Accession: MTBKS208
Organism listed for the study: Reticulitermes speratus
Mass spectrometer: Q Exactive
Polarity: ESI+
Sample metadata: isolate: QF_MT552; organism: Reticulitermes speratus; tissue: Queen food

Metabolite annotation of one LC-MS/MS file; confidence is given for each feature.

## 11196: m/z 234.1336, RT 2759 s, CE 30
strong (>30%): 173.0811 [C8H13O4+ loss of C2H7NO] 217.1073 [C10H17O5+ loss of NH3]
medium (5-30%): 89.0607 [C4H9O2+] 101.0601 [C5H9O2+] 111.0447 [C6H7O2+] 129.0550 [C6H9O3+] 155.0706 [C8H11O3+ loss of C2H9NO2] 174.0846 199.0969 [C10H15O4+ loss of H2O + NH3] 218.1108
weak (<5%): 57.0706 [C4H9+] 111.1176 [C8H15+]
Assignment: Ion formula C10H20NO5+; adduct and structure open. Confidence 1.00.

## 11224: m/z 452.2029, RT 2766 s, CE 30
strong (>30%): 57.0343 [C3H5O+] 75.0448 [C3H7O2+] 93.0554 [C3H9O3+] 132.0449 [C8H6NO+]
medium (5-30%): 106.0658 [C7H8N+] 150.0551 [C8H8NO2+] 244.8375 269.0934 325.1158 343.1289 [C18H19N2O5+] 417.1667 [C21H25N2O7+ loss of H2O + NH3]
Assignment: Likely formula C21H26N2O8 ([M+NH4]+, ion C21H30N3O8+). Confidence 0.95.
Candidates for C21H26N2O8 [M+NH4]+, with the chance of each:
O=C(Nc1ccc(Cc2ccc(NC(=O)OCC(O)CO)cc2)cc1)OCC(O)CO (in silico) (0.21)
O=C(Nc1ccc(Cc2ccc(NC(=O)OC(CO)CO)cc2)cc1)OC(CO)CO (0.06)
something else (0.73)

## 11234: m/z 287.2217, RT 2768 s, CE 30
strong (>30%): 69.0707 [C5H9+] 111.1174 [C8H15+]
medium (5-30%): 112.1207
Assignment: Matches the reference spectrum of 2,2,4-Trimethyl-1,3-pentadienol diisobutyrate. Formula C16H30O4, ion [M+H]+, structure CC(C)C(=O)OCC(C)(C)C(OC(=O)C(C)C)C(C)C. Belongs to Carboxylic acids and derivatives.

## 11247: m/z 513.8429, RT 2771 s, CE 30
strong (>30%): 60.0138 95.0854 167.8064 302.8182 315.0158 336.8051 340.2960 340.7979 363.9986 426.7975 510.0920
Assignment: No confident match or formula.

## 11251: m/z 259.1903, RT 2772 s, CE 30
strong (>30%): 101.0604 [C5H9O2+] 111.0447 [C6H7O2+] 129.0552 [C6H9O3+] 147.0656 [C6H11O4+]
medium (5-30%): 57.0708 [C4H9+] 69.0706 [C5H9+] 111.1177 [C8H15+] 113.0604 [C6H9O2+] 133.9505 148.0689 157.9741 174.9854 175.9620 185.1176 [C10H17O3+ loss of C4H10O]
Assignment: Likely formula C14H26O4 ([M+H]+, ion C14H27O4+). Likely class: Fatty Acyls. Confidence 0.99.
Candidates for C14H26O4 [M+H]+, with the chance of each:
Diisobutyl adipate, CC(C)COC(=O)CCCCC(=O)OCC(C)C (0.49)
dibutyladipate, CCCCOC(=O)CCCCC(=O)OCCCC (0.13)
something else (0.38)

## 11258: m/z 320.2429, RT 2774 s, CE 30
strong (>30%): 111.1174 [C8H15+]
medium (5-30%): 69.0707 [C5H9+] 112.1207 129.1280 [C8H17O+] 149.0237 199.1696 [C12H23O2+]
Assignment: Likely formula C16H30O5 ([M+NH4]+, ion C16H34NO5+). Confidence 0.96.

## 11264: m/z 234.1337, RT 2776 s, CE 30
strong (>30%): 173.0813 [C8H13O4+ loss of C2H7NO] 217.1073 [C10H17O5+ loss of NH3]
medium (5-30%): 101.0602 [C5H9O2+] 111.0446 [C6H7O2+] 129.0552 [C6H9O3+] 155.0707 [C8H11O3+ loss of C2H9NO2] 174.0845 199.0971 [C10H15O4+ loss of H2O + NH3] 218.1106
weak (<5%): 57.0708 [C4H9+] 89.0604 [C4H9O2+]
Assignment: Ion formula C10H20NO5+; adduct and structure open. Confidence 1.00.

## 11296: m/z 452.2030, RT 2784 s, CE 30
strong (>30%): 75.0448 [C3H7O2+] 93.0555 [C3H9O3+] 132.0452 [C8H6NO+]
medium (5-30%): 57.0343 [C3H5O+] 89.0607 [C4H9O2+] 106.0658 [C7H8N+] 163.1334 [C8H19O3+] 225.1028 [C14H13N2O+] 269.0919 294.8614 343.1303 [C18H19N2O5+] 417.1668 [C21H25N2O7+ loss of H2O + NH3] 431.0998 431.4950
Assignment: Likely formula C21H26N2O8 ([M+NH4]+, ion C21H30N3O8+). Likely class: Benzene and substituted derivatives. Confidence 0.93.
Candidates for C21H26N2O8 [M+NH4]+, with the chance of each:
O=C(Nc1ccc(Cc2ccc(NC(=O)OCC(O)CO)cc2)cc1)OCC(O)CO (in silico) (0.21)
O=C(Nc1ccc(Cc2ccc(NC(=O)OC(CO)CO)cc2)cc1)OC(CO)CO (0.06)
something else (0.73)

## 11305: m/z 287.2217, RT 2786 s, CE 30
strong (>30%): 69.0707 [C5H9+] 111.1174 [C8H15+]
medium (5-30%): 112.1208
Assignment: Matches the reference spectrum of 2,2,4-Trimethyl-1,3-pentadienol diisobutyrate. Formula C16H30O4, ion [M+H]+, structure CC(C)C(=O)OCC(C)(C)C(OC(=O)C(C)C)C(C)C. Compound class: Carboxylic acids and derivatives.

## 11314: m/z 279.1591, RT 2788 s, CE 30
strong (>30%): 149.0237 [C8H5O3+]
medium (5-30%): 57.0708 [C4H9+] 135.9457 150.0270 153.9563
weak (<5%): 179.0004
Assignment: Likely formula C16H22O4 ([M+H]+, ion C16H23O4+). Likely class: Benzene and substituted derivatives. Confidence 1.00.
Candidates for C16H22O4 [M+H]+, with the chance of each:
Dibutyl phthalate, CCCCOC(=O)c1ccccc1C(=O)OCCCC (0.30)
Diisobutyl phthalate, CC(C)COC(=O)c1ccccc1C(=O)OCC(C)C (0.09)
something else (0.61)

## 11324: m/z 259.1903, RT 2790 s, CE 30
strong (>30%): 101.0603 [C5H9O2+] 111.0446 [C6H7O2+] 129.0551 [C6H9O3+] 147.0655 [C6H11O4+]
medium (5-30%): 57.0708 [C4H9+] 69.0705 [C5H9+] 111.1174 [C8H15+] 113.0603 [C6H9O2+] 157.9745 171.1022 [C9H15O3+ loss of C5H12O] 174.9856 175.9625 183.1019 185.1174 [C10H17O3+ loss of C4H10O]
Assignment: Likely formula C14H26O4 ([M+H]+, ion C14H27O4+). Likely class: Fatty Acyls. Confidence 0.99.
Candidates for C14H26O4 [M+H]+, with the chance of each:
Diisobutyl adipate, CC(C)COC(=O)CCCCC(=O)OCC(C)C (0.49)
dibutyladipate, CCCCOC(=O)CCCCC(=O)OCCCC (0.13)
something else (0.38)

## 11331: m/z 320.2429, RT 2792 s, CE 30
strong (>30%): 111.1175 [C8H15+]
medium (5-30%): 69.0708 [C5H9+] 112.1207 129.1278 [C8H17O+] 149.0233 199.1695 [C12H23O2+]
Assignment: Likely formula C16H30O5 ([M+NH4]+, ion C16H34NO5+). Confidence 0.96.

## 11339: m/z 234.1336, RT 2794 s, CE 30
strong (>30%): 173.0812 [C8H13O4+ loss of C2H7NO] 217.1073 [C10H17O5+ loss of NH3]
medium (5-30%): 89.0606 [C4H9O2+] 101.0602 [C5H9O2+] 111.0446 [C6H7O2+] 111.1175 [C8H15+] 129.0551 [C6H9O3+] 155.0707 [C8H11O3+ loss of C2H9NO2] 174.0837 199.0968 [C10H15O4+ loss of H2O + NH3] 218.1105
Assignment: Ion formula C10H20NO5+; adduct and structure open. Confidence 1.00.

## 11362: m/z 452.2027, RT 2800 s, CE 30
strong (>30%): 57.0343 [C3H5O+] 75.0448 [C3H7O2+] 93.0553 [C3H9O3+] 132.0448 [C8H6NO+]
medium (5-30%): 83.8959 106.0659 [C7H8N+] 114.8969 150.0550 [C8H8NO2+] 154.1311 193.8322 213.9307 269.0920 343.1273 [C15H21NO8+•] 417.1631
Assignment: Likely formula C21H26N2O8 ([M+NH4]+, ion C21H30N3O8+). Likely class: Benzene and substituted derivatives. Confidence 0.94.
Candidates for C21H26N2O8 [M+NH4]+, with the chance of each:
O=C(Nc1ccc(Cc2ccc(NC(=O)OCC(O)CO)cc2)cc1)OCC(O)CO (in silico) (0.21)
O=C(Nc1ccc(Cc2ccc(NC(=O)OC(CO)CO)cc2)cc1)OC(CO)CO (0.06)
something else (0.73)

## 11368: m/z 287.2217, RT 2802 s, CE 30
strong (>30%): 69.0707 [C5H9+] 111.1174 [C8H15+]
medium (5-30%): 112.1207
Assignment: [M+H]+ of C16H30O4: 2,2,4-Trimethyl-1,3-pentadienol diisobutyrate, CC(C)C(=O)OCC(C)(C)C(OC(=O)C(C)C)C(C)C. Likely class: Carboxylic acids and derivatives. Confidence 0.93.
Candidates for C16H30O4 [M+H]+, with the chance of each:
2,2,4-Trimethyl-1,3-pentadienol diisobutyrate, CC(C)C(=O)OCC(C)(C)C(OC(=O)C(C)C)C(C)C (0.93)
something else (0.07)

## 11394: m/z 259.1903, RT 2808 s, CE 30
strong (>30%): 101.0603 [C5H9O2+] 111.0447 [C6H7O2+] 129.0551 [C6H9O3+] 147.0654 [C6H11O4+]
medium (5-30%): 55.0550 [C4H7+] 57.0708 [C4H9+] 69.0708 [C5H9+] 111.1174 [C8H15+] 113.0603 [C6H9O2+] 157.9747 171.1020 [C9H15O3+ loss of C5H12O] 174.9851 175.9622 185.1178 [C10H17O3+ loss of C4H10O]
Assignment: Likely formula C14H26O4 ([M+H]+, ion C14H27O4+). Likely class: Fatty Acyls. Confidence 0.98.
Candidates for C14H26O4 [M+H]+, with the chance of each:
Diisobutyl adipate, CC(C)COC(=O)CCCCC(=O)OCC(C)C (0.49)
dibutyladipate, CCCCOC(=O)CCCCC(=O)OCCCC (0.13)
something else (0.38)

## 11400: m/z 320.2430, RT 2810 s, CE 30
strong (>30%): 111.1174 [C8H15+]
medium (5-30%): 69.0708 [C5H9+] 112.1207 129.1279 [C8H17O+] 149.0237 199.1698 [C12H23O2+]
Assignment: Likely formula C16H30O5 ([M+NH4]+, ion C16H34NO5+). Confidence 0.96.

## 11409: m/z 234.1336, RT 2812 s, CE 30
strong (>30%): 173.0813 [C8H13O4+ loss of C2H7NO] 217.1074 [C10H17O5+ loss of NH3]
medium (5-30%): 89.0606 [C4H9O2+] 101.0603 [C5H9O2+] 111.0446 [C6H7O2+] 129.0550 [C6H9O3+] 155.0706 [C8H11O3+ loss of C2H9NO2] 199.0968 [C10H15O4+ loss of H2O + NH3] 218.1108
weak (<5%): 57.0707 [C4H9+] 111.1174 [C8H15+] 174.0848
Assignment: Ion formula C10H20NO5+; adduct and structure open. Confidence 1.00.

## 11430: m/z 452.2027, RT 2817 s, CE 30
strong (>30%): 57.0343 [C3H5O+] 75.0449 [C3H7O2+] 93.0555 [C3H9O3+] 132.0448 [C8H6NO+]
medium (5-30%): 106.0662 [C7H8N+] 187.9527 243.3031 258.8127 269.0922 343.1275 [C15H21NO8+•] 427.6690
Assignment: Likely formula C21H26N2O8 ([M+NH4]+, ion C21H30N3O8+). Likely class: Benzene and substituted derivatives. Confidence 0.93.
Candidates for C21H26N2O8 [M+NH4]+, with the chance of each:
O=C(Nc1ccc(Cc2ccc(NC(=O)OCC(O)CO)cc2)cc1)OCC(O)CO (in silico) (0.21)
O=C(Nc1ccc(Cc2ccc(NC(=O)OC(CO)CO)cc2)cc1)OC(CO)CO (0.06)
something else (0.73)

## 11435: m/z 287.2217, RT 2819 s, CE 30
strong (>30%): 69.0707 [C5H9+] 111.1174 [C8H15+]
medium (5-30%): 112.1207
Assignment: [M+H]+ of C16H30O4: 2,2,4-Trimethyl-1,3-pentadienol diisobutyrate, CC(C)C(=O)OCC(C)(C)C(OC(=O)C(C)C)C(C)C. Likely class: Carboxylic acids and derivatives. Confidence 0.93.
Candidates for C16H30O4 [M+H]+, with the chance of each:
2,2,4-Trimethyl-1,3-pentadienol diisobutyrate, CC(C)C(=O)OCC(C)(C)C(OC(=O)C(C)C)C(C)C (0.93)
something else (0.07)

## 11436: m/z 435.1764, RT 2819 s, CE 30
strong (>30%): 75.0448 [C3H7O2+] 93.0553 [C3H9O3+] 132.0448 [C8H6NO+]
medium (5-30%): 57.0344 [C3H5O+] 64.9899 86.9919 97.0654 [C6H9O+] 175.1002 [C11H13NO+•] 233.9614 274.0433 [C9H10N2O8+•]
Assignment: Ion formula C21H27N2O8+; adduct and structure open. Another ion of the same compound would help confirm this. Confidence 0.90.

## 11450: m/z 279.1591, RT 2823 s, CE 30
strong (>30%): 149.0237 [C8H5O3+]
medium (5-30%): 57.0708 [C4H9+] 135.9458 150.0270 153.9563
weak (<5%): 179.0005
Assignment: Likely formula C16H22O4 ([M+H]+, ion C16H23O4+). Likely class: Benzene and substituted derivatives. Confidence 1.00.
Candidates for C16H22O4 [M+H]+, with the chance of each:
Dibutyl phthalate, CCCCOC(=O)c1ccccc1C(=O)OCCCC (0.30)
Diisobutyl phthalate, CC(C)COC(=O)c1ccccc1C(=O)OCC(C)C (0.09)
something else (0.61)

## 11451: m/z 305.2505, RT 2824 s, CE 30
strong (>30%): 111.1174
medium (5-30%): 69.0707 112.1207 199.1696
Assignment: Not annotated.

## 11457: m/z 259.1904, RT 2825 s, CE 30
strong (>30%): 101.0602 [C5H9O2+] 111.0448 [C6H7O2+] 129.0551 [C6H9O3+] 147.0654 [C6H11O4+]
medium (5-30%): 57.0707 [C4H9+] 69.0707 [C5H9+] 111.1175 [C8H15+] 113.0605 [C6H9O2+] 130.0588 148.0693 171.1017 [C9H15O3+ loss of C5H12O] 174.9851 175.9622 185.1177 [C10H17O3+ loss of C4H10O]
Assignment: Likely formula C14H26O4 ([M+H]+, ion C14H27O4+). Confidence 0.99.
Candidates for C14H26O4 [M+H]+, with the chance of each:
Diisobutyl adipate, CC(C)COC(=O)CCCCC(=O)OCC(C)C (0.49)
dibutyladipate, CCCCOC(=O)CCCCC(=O)OCCCC (0.13)
something else (0.38)

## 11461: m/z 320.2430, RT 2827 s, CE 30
strong (>30%): 111.1174 [C8H15+]
medium (5-30%): 69.0707 [C5H9+] 112.1206 129.1279 [C8H17O+] 149.0236 199.1698 [C12H23O2+]
Assignment: Likely formula C16H30O5 ([M+NH4]+, ion C16H34NO5+). Confidence 0.96.

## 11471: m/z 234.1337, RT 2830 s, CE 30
strong (>30%): 173.0813 [C8H13O4+ loss of C2H7NO] 217.1074 [C10H17O5+ loss of NH3]
medium (5-30%): 89.0606 [C4H9O2+] 101.0604 [C5H9O2+] 111.0446 [C6H7O2+] 129.0547 [C6H9O3+] 155.0706 [C8H11O3+ loss of C2H9NO2] 199.0965 [C10H15O4+ loss of H2O + NH3] 218.1112
weak (<5%): 57.0708 [C4H9+] 111.1173 [C8H15+] 174.0846
Assignment: Ion formula C10H20NO5+; adduct and structure open. Confidence 1.00.

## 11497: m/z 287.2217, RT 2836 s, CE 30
strong (>30%): 69.0707 [C5H9+] 111.1175 [C8H15+]
medium (5-30%): 112.1207
Assignment: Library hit: 2,2,4-Trimethyl-1,3-pentadienol diisobutyrate; C16H30O4; [M+H]+; CC(C)C(=O)OCC(C)(C)C(OC(=O)C(C)C)C(C)C. Compound class: Organic acids and derivatives > Carboxylic acids and derivatives.

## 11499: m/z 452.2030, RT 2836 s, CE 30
strong (>30%): 57.0343 [C3H5O+] 75.0448 [C3H7O2+] 93.0554 [C3H9O3+] 132.0447 [C8H6NO+]
medium (5-30%): 90.9778 93.9353 106.0653 [C7H8N+] 150.0557 [C8H8NO2+] 225.1033 [C14H13N2O+] 229.2040 269.0918 343.1302 [C18H19N2O5+] 410.1559 [C18H24N3O8+ loss of C3H6] 417.1610
Assignment: Likely formula C21H26N2O8 ([M+NH4]+, ion C21H30N3O8+). Confidence 0.94.
Candidates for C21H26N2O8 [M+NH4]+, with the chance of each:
O=C(Nc1ccc(Cc2ccc(NC(=O)OCC(O)CO)cc2)cc1)OCC(O)CO (in silico) (0.21)
O=C(Nc1ccc(Cc2ccc(NC(=O)OC(CO)CO)cc2)cc1)OC(CO)CO (0.06)
something else (0.73)

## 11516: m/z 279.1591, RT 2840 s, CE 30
strong (>30%): 149.0236 [C8H5O3+]
medium (5-30%): 57.0707 [C4H9+] 135.9457 150.0270 153.9563
weak (<5%): 179.0004
Assignment: Likely formula C16H22O4 ([M+H]+, ion C16H23O4+). Likely class: Benzene and substituted derivatives. Confidence 1.00.
Candidates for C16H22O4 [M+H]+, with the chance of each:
Dibutyl phthalate, CCCCOC(=O)c1ccccc1C(=O)OCCCC (0.30)
Diisobutyl phthalate, CC(C)COC(=O)c1ccccc1C(=O)OCC(C)C (0.09)
something else (0.61)

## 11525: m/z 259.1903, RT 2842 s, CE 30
strong (>30%): 101.0603 [C5H9O2+] 111.0447 [C6H7O2+] 129.0551 [C6H9O3+] 147.0654 [C6H11O4+]
medium (5-30%): 55.0549 [C4H7+] 57.0708 [C4H9+] 69.0706 [C5H9+] 111.1174 [C8H15+] 113.0603 [C6H9O2+] 157.9743 174.9856 175.9627 177.0053 185.1172 [C10H17O3+ loss of C4H10O]
Assignment: Likely formula C14H26O4 ([M+H]+, ion C14H27O4+). Likely class: Fatty Acyls. Confidence 0.99.
Candidates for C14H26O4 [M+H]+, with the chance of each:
Diisobutyl adipate, CC(C)COC(=O)CCCCC(=O)OCC(C)C (0.49)
dibutyladipate, CCCCOC(=O)CCCCC(=O)OCCCC (0.13)
something else (0.38)
